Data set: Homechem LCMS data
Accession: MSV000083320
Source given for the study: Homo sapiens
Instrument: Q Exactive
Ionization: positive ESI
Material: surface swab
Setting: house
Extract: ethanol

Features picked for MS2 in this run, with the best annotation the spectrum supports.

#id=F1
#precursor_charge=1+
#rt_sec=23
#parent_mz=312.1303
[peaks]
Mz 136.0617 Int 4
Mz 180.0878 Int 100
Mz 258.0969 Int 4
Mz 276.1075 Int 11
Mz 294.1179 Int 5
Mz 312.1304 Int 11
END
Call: Best ion formula, uncertain: C12H18N5O5+. Confidence 0.68.
Peak assignments: 312.1304 C12H18N5O5+ precursor; 180.0878 C7H10N5O+ (C5H8O4 lost); 136.0617 C5H6N5+ (C7H12O5 lost)

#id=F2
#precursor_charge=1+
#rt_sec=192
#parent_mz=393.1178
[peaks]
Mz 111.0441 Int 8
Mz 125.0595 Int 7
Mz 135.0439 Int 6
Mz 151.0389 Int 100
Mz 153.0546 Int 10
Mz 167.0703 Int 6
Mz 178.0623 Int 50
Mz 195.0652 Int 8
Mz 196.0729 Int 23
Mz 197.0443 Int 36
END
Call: C19H21O9+; most likely C19H20O9 as [M+H]+. No structure assigned. Confidence 0.77.
Peak assignments: 197.0443 C9H9O5+ (C10H12O4 lost); 196.0729 C10H12O4+•; 195.0652 C10H11O4+ (C9H10O5 lost); 178.0623 C10H10O3+•; 167.0703 C9H11O3+; 153.0546 C8H9O3+; 151.0389 C8H7O3+; 135.0439 C8H7O2+; 125.0595 C7H9O2+; 111.0441 C6H7O2+
Structure candidates for C19H20O9 [M+H]+, most likely first: COc1cc(C(=O)C(CO)Oc2c(OC)cc(C(=O)O)cc2OC)ccc1O (in silico), p=0.18; none of these, p=0.82

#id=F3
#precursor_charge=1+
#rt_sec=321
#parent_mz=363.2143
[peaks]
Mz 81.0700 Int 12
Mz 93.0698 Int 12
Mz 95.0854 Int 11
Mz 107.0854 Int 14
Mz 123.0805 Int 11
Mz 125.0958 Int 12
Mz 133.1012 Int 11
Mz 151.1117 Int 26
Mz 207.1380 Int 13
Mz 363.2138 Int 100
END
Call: Composition C19H32NaO5+; not identified further. This ion alone may not settle the call. Confidence 0.90.
Peak assignments: 363.2138 C19H32NaO5+ precursor; 207.1380 C13H19O2+ (C6H13NaO3 lost); 151.1117 C10H15O+; 133.1012 C10H13+; 125.0958 C8H13O+; 123.0805 C8H11O+; 107.0854 C8H11+; 95.0854 C7H11+; 93.0698 C7H9+; 81.0700 C6H9+

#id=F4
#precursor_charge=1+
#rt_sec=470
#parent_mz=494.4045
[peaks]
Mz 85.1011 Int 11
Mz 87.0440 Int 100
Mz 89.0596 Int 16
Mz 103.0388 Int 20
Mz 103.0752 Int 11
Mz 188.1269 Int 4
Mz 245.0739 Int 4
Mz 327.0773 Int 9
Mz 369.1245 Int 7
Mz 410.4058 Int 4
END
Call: C26H56NO7+; most likely C26H52O7 as [M+NH4]+. No structure assigned. Likely class: Carboxylic acids and derivatives. Confidence 0.94.
Peak assignments: 103.0752 C5H11O2+; 103.0388 C4H7O3+; 87.0440 C4H7O2+; 85.1011 C6H13+
Structure candidates for C26H52O7 [M+NH4]+, most likely first: CCCCCCCCCCCCCCOCCOCCOCCOCCOCCOC(C)=O (in silico), p=0.16; none of these, p=0.84

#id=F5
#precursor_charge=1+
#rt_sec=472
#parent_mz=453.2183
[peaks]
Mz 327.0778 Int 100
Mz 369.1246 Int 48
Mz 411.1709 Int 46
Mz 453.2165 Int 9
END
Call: C27H34O4P+; most likely C27H33O4P as [M+H]+. No structure assigned. Confidence 0.99.
Peak assignments: 453.2165 C27H34O4P+ precursor; 411.1709 C24H28O4P+ (C3H6 lost); 369.1246 C21H22O4P+ (C6H12 lost); 327.0778 C18H16O4P+ (C9H18 lost)
Structure candidates for C27H33O4P [M+H]+, most likely first: Tris(4-isopropylphenyl) phosphate, CC(C)c1ccc(OP(=O)(Oc2ccc(C(C)C)cc2)Oc2ccc(C(C)C)cc2)cc1, p=0.23; Tris(2-isopropylphenyl) phosphate, CC(C)c1ccccc1OP(=O)(Oc1ccccc1C(C)C)Oc1ccccc1C(C)C, p=0.11; none of these, p=0.66
